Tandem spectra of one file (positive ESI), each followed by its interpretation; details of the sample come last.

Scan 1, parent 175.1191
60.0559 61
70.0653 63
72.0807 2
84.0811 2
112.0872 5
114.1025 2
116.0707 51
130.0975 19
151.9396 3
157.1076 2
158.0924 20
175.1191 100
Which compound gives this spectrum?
Putatively Arginine (C6H14N4O2, [M+H]+): C(CN=C(N)N)CC(N)C(=O)O Stereochemistry is not determined. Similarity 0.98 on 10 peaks. Observed at 13.6 min. CE 30.
Assigned peaks: 175.1191 precursor | 158.0924 C6H12N3O2+ | 157.1076 C6H13N4O+ | 130.0975 C5H12N3O+ | 116.0707 C5H10NO2+ (piece *CCCC(N)C(=O)O) | 114.1025 C5H12N3+ | 112.0872 C5H10N3+ | 72.0807 C4H10N+ | 70.0653 C4H8N+

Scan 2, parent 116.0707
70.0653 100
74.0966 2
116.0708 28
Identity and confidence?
Ion formula C5H10NO2+; adduct and structure open. May be an in-source fragment. Observed at 13.6 min. CE 30.
Assigned peaks: 116.0708 precursor | 70.0653 C4H8N+

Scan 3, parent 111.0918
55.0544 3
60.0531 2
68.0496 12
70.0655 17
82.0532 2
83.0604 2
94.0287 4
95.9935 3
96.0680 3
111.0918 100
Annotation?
Ion formula C6H11N2+; adduct and structure open. Observed at 13.6 min. CE 30.
Assigned peaks: 111.0918 precursor | 83.0604 C4H7N2+ | 70.0655 C4H8N+ | 68.0496 C4H6N+ | 55.0544 C4H7+

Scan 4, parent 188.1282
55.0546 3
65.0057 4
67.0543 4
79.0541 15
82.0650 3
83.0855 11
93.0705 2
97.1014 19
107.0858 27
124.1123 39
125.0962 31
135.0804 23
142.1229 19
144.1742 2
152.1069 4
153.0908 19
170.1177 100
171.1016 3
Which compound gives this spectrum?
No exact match. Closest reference: Azelaic acid, O=C(O)CCCCCCCC(=O)O ([M+H]+ 189.1121), shifted by -0.9840 (+HN -O). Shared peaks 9, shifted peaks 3. Likely C9H17NO3, observed as [M+H]+. Treat the relationship as a lead only. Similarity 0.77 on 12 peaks. Observed at 13.6 min. CE 30.
Assigned peaks: 171.1016 C9H15O3+ | 170.1177 C9H16NO2+ | 153.0908 C9H13O2+ | 152.1069 C9H14NO+ | 142.1229 C8H16NO+ | 135.0804 C9H11O+ | 125.0962 C8H13O+ | 124.1123 C8H14N+ | 107.0858 C8H11+ | 97.1014 C7H13+ | 93.0705 C7H9+ | 83.0855 C6H11+ | 82.0650 C5H8N+ | 79.0541 C6H7+ | 67.0543 C5H7+ | 55.0546 C4H7+

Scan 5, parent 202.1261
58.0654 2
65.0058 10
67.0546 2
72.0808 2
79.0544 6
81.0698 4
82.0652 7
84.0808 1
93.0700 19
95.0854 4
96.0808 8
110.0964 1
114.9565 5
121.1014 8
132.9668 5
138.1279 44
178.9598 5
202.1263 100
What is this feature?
C10H19NOS, [M+H]+: 9-methanesulfinylnonanenitrile or an isomer (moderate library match). CS(=O)CCCCCCCCC#N. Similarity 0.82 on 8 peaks. Observed at 13.6 min. CE 30.
Assigned peaks: 202.1263 precursor | 138.1279 C9H16N+ | 121.1014 C9H13+ | 96.0808 C6H10N+ | 95.0854 C7H11+ | 93.0700 C7H9+ | 82.0652 C5H8N+ | 81.0698 C6H9+ | 79.0544 C6H7+

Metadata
Organism: Arabidopsis thaliana
Instrument: Thermo Q Exactive HF hybrid Orbitrap
Method: HILIC amide, positive mode
Material: plant tissue
Dataset: Arabidopsis Nit1 knockout metabolomics
